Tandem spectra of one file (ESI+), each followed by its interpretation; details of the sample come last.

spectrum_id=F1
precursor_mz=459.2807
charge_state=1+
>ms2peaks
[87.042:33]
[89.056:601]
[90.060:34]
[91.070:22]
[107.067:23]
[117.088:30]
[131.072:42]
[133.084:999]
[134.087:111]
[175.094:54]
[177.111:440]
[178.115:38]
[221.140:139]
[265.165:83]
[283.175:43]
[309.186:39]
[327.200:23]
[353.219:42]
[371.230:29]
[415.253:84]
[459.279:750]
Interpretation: [M+H]+ of decaethylene glycol (C20H42O11); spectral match. OCCOCCOCCOCCOCCOCCOCCOCCOCCOCCO. tR 151 s.

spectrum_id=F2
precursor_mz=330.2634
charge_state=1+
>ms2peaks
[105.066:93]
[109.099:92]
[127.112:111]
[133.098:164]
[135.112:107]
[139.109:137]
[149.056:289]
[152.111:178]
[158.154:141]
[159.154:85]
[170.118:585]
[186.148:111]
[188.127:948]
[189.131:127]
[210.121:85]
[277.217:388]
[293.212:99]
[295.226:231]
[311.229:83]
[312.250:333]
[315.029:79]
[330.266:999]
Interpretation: Peaks explained: 277.217 C18H29O2+, 188.127 C9H18NO3+, 170.118 C9H16NO2+. Ion formula C18H36NO4+; adduct and structure open. tR 199 s.

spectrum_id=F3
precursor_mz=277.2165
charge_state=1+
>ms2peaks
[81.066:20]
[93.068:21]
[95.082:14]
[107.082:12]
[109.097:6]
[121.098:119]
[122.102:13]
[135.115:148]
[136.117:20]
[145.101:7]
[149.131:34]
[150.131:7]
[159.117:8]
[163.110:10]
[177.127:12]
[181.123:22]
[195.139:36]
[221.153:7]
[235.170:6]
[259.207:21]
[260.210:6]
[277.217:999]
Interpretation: Ion formula C18H29O2+; adduct and structure open. tR 216 s.

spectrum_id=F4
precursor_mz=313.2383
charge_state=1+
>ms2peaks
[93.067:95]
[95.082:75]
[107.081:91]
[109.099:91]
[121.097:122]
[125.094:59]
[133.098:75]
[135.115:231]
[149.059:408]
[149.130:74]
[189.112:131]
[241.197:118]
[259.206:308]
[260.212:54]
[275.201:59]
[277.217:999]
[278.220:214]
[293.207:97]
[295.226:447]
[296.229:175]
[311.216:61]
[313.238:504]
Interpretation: Main product ions: 295.226 C18H31O3+, 277.217 C18H29O2+, 259.206 C18H27O+, 149.059 C9H9O2+. Ion formula C18H33O4+; adduct and structure open. tR 227 s.

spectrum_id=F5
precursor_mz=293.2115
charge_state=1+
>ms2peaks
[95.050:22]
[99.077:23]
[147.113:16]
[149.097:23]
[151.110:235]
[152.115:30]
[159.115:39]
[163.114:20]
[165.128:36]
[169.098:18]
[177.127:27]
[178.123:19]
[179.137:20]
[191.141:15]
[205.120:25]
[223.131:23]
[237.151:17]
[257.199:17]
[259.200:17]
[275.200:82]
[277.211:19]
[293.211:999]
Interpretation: Main product ions: 275.200 C18H27O2+, 151.110 C10H15O+. Ion formula C18H29O3+; adduct and structure open. tR 256 s.
Ranked candidates for C18H28O3 [M+H]+: 12,13(S)-EOTrE, CCC=CCC1OC1=CC=CCCCCCCCC(=O)O: 8%; Mueggelone, CCC=CCC1OC1C=CC1CCCCCCCC(=O)O1: 6%; not listed: 86%

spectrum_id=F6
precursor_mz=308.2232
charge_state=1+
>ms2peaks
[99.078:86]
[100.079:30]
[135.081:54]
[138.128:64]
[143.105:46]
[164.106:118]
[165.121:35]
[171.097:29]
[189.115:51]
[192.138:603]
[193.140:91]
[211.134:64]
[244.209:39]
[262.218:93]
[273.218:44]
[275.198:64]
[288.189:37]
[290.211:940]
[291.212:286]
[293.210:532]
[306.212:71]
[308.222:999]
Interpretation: Peaks explained: 290.211 C18H28NO2+, 192.138 C12H18NO+, 164.106 C10H14NO+, 138.128 C9H16N+. Ion formula C18H30NO3+; adduct and structure open. tR 258 s.

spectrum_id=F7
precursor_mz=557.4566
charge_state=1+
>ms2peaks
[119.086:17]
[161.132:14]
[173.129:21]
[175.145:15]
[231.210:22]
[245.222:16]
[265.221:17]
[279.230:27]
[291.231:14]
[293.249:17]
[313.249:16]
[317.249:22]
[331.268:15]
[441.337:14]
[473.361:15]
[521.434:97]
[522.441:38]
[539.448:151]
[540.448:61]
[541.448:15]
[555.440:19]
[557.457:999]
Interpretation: Ion formula C36H61O4+; adduct and structure open. tR 268 s.

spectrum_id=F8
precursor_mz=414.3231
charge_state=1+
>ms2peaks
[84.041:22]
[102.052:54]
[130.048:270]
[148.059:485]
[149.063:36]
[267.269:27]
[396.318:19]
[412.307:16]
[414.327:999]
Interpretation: [M+H]+ of Glu-C18:0 (C23H43NO5); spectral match. CCCCCCCCCCCCCCCCCC(=O)NC(CCC(=O)O)C(=O)O Chain, branch and double-bond positions are not determined. tR 307 s.

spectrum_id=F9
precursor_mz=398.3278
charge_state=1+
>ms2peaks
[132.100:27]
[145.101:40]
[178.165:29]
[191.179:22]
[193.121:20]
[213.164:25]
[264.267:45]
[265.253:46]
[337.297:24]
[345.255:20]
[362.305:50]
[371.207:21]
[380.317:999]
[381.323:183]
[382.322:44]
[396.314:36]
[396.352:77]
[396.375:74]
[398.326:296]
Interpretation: Ion formula C23H44NO4+; adduct and structure open. tR 327 s.

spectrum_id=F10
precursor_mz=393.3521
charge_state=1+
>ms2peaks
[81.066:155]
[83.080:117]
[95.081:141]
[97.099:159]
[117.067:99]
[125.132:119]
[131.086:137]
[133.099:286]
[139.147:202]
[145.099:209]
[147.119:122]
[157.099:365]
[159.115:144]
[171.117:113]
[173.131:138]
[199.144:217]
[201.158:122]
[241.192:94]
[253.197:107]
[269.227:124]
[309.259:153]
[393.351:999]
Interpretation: Ion formula C29H45+; adduct and structure open. tR 345 s.

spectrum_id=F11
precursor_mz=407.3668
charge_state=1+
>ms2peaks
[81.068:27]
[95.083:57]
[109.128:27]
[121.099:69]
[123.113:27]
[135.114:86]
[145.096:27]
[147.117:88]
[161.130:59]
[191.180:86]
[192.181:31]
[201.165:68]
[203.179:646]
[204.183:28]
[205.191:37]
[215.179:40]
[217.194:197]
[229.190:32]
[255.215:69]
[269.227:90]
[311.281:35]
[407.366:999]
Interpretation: Fragments: 269.227 C20H29+, 217.194 C16H25+, 203.179 C15H23+. Ion formula C30H47+; adduct and structure open. tR 386 s.

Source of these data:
Organism or sample type: Homo sapiens
Acquired on: maXis
Clinical group: healthy
Material: skin
Study: DrugMetabolism
